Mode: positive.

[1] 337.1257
56.049:72 "C3H6N+"
61.011:73 "C2H5S+"
87.025:21
98.060:195 "C5H8NO+"
99.064:21
104.052:999 "C4H10NS+"
105.055:42
106.050:13
107.044:14
116.069:40
120.080:73 "C8H10N+"
121.083:14
146.063:245 "C6H12NOS+ loss of C7H13NO3S"
147.046:289 "C6H11O2S+ loss of C7H14N2O2S"
148.059:18
164.073:428 "C6H14NO2S+ loss of C7H11NO2S"
165.076:60
166.086:99 "C9H12NO2+ loss of C4H13NO2S2"
167.088:11
174.058:92 "C7H12NO2S+ loss of C6H13NO2S"
198.058:13
289.113:25
Which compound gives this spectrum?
Ion C13H25N2O4S2+, likely [M+H]+ of C13H24N2O4S2; structure open. Class: Carboxylic acids and derivatives. Confidence 0.97. Retention 655 s.
Ranked candidates for C13H24N2O4S2 [M+H]+: COC(=O)C(CCSC)NC(=O)C(CCSC)NC(C)=O (in silico): 0.20 | something else: 0.80

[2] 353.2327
55.054:126 "C4H7+"
67.055:87 "C5H7+"
69.033:99 "C4H5O+"
69.069:153 "C5H9+"
71.084:266
79.058:74
83.048:174
91.056:115
93.069:315 "C7H9+"
95.086:120 "C7H11+"
97.064:76 "C6H9O+"
99.079:243
101.060:800 "C5H9O2+"
105.074:62
107.084:75
111.044:999 "C6H7O2+"
117.067:115
119.087:98
121.100:121
127.072:82
129.054:221 "C6H9O3+"
129.067:80
130.052:85
133.102:189 "C10H13+"
147.084:74
149.131:69
157.100:149 "C12H13+ loss of C8H20O5"
163.080:69
173.134:114
183.119:81
185.097:78
189.166:150
193.153:79
219.005:63
228.231:63
317.210:78 "C20H29O3+ loss of 2 H2O"
Which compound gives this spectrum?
Composition C20H33O5+; not identified further. Confidence 1.00. Retention 708 s.

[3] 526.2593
76.021:105 "C2H6NS+"
76.037:18
88.039:12
97.027:19
116.017:50 "C4H6NOS+"
144.008:15
146.031:12
162.021:51 "C5H8NO3S+"
179.049:272
180.047:26
181.047:55
192.005:11
219.175:999 "C15H23O+"
220.177:200
221.180:21
233.060:109
234.059:15
235.049:12
291.078:11
308.091:335 "C10H18N3O6S+"
309.088:51 "C14H17N2O4S+"
310.088:26
341.147:13
What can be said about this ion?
Ion C25H40N3O7S+, likely [M+H]+ of C25H39N3O7S; structure open. Class: Carboxylic acids and derivatives. Confidence 0.94. Retention 773 s.
Ranked candidates for C25H39N3O7S [M+H]+: CC(C)(C)c1cc(CSCC(NC(=O)CCC(N)C(=O)O)C(=O)NCC(=O)O)cc(C(C)(C)C)c1O: 0.30 | something else: 0.70

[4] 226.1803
55.016:208
55.052:449
57.070:306 "C4H9+ loss of C9H15NO2"
67.055:178 "C5H7+ loss of C8H17NO2"
68.057:86
69.035:278
69.070:661 "C5H9+ loss of C8H15NO2"
70.065:104
71.087:211
72.084:122
81.068:449
83.067:206
83.085:999 "C6H11+ loss of C7H13NO2"
84.080:86
86.064:200
93.069:214 "C7H9+ loss of C6H15NO2"
95.085:237 "C7H11+ loss of C6H13NO2"
96.088:225
97.068:118
97.101:503 "C7H13+ loss of C6H11NO2"
99.078:97
109.100:317
111.081:207 "C7H11O+ loss of C6H13NO"
111.102:108
121.102:204 "C9H13+ loss of C4H11NO2"
123.080:250 "C8H11O+ loss of C5H13NO"
123.111:94
126.095:79
135.114:150
147.117:108
152.031:106
163.145:202
169.050:91
173.135:84
180.177:278
208.170:233 "C13H22NO+ loss of H2O"
What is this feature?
Composition C13H24NO2+; not identified further. Confidence 0.99. Retention 785 s.

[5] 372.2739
57.035:90
71.085:268 "C5H11+"
85.027:593 "C4H5O2+"
85.065:79 "C5H9O+"
93.066:78
99.081:392 "C6H11O+"
105.070:154 "C8H9+"
109.096:105
111.080:104 "C7H11O+"
123.119:76
131.084:95
144.102:110 "C7H14NO2+"
145.100:262
149.097:73
155.106:133 "C9H15O2+"
157.104:79
159.081:89 "C11H11O+"
159.115:97
161.089:83
163.151:105
169.100:316 "C13H13+"
185.132:305 "C14H17+ loss of C6H21NO5"
187.111:338 "C13H15O+ loss of C7H23NO4"
189.084:105
193.153:132
195.173:105
203.142:120 "C14H19O+ loss of C6H19NO4"
205.122:999
206.126:227
213.131:109
229.098:85
255.210:144 "C19H27+ loss of CH11NO5"
265.195:111
283.205:197 "C20H27O+ loss of H11NO4"
301.217:536 "C20H29O2+ loss of H9NO3"
319.216:78
Annotation?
CAR 13:1;O, C20H37NO5, [M+H]+; acylcarnitine by its class-specific fragments. Retention 828 s.

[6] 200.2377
55.053:26
57.070:695 "C4H9+ loss of C9H21N"
58.071:28
71.086:281 "C5H11+ loss of C8H19N"
85.103:88
86.100:62
95.085:45
162.903:35
200.237:999 "precursor"
Best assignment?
Composition C13H30N+; not identified further. Class: Organonitrogen compounds. Confidence 1.00. Retention 841 s.

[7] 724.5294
57.069:42 "C4H9+"
65.038:50 "C5H5+"
69.069:113
79.055:125
81.070:109 "C6H9+"
85.065:50 "C5H9O+"
91.051:49
93.069:43 "C7H9+"
95.085:90 "C7H11+"
97.064:43 "C6H9O+"
105.071:79
107.084:105
109.103:64
110.100:63
119.084:44
121.102:60
125.132:47 "C9H17+"
126.127:46 "C8H16N+"
129.054:71 "C6H9O3+"
133.102:43 "C10H13+"
135.114:63
146.105:45
149.132:47 "C11H17+"
171.117:51 "C13H15+"
184.072:224 "C5H15NO4P+"
203.183:134
217.158:54 "C15H21O+"
266.284:42 "C18H36N+"
269.223:132
271.235:41
279.268:86 "C19H35O+"
361.274:999 "C23H37O3+"
362.280:324 "C19H41NO3P+"
363.287:93 "C23H39O3+"
364.261:234
583.524:57
Identity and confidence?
Composition C41H75NO7P+; not identified further. Class: Glycerophospholipids. Confidence 1.00. Retention 847 s.

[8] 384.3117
55.055:18
57.069:31
60.080:164 "C3H10N+"
69.033:29
83.089:23
84.077:20
85.028:999 "C4H5O2+"
86.032:58
93.070:44 "C7H9+"
97.103:45
101.098:16
107.087:15
109.100:23
111.076:28
113.059:15
133.069:26
135.118:26
137.060:21
139.113:16
144.102:33
149.127:24
161.058:15
167.140:23
213.120:21
223.098:18
223.207:50
224.211:28
235.166:18
283.248:14
293.226:15
321.249:13
325.237:35
326.240:13
341.249:18
370.273:16
384.311:337 "precursor"
What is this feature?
Lipid: CAR 15:1 (C22H41NO4, [M+H]+). The chain is known only by its carbons and double bonds. Retention 874 s.

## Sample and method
Sample origin: Homo sapiens
Mass spectrometer: 6545 Q-TOF LC/MS
Sample metadata: strain: A549; material: lung cancer cell lysate
Study: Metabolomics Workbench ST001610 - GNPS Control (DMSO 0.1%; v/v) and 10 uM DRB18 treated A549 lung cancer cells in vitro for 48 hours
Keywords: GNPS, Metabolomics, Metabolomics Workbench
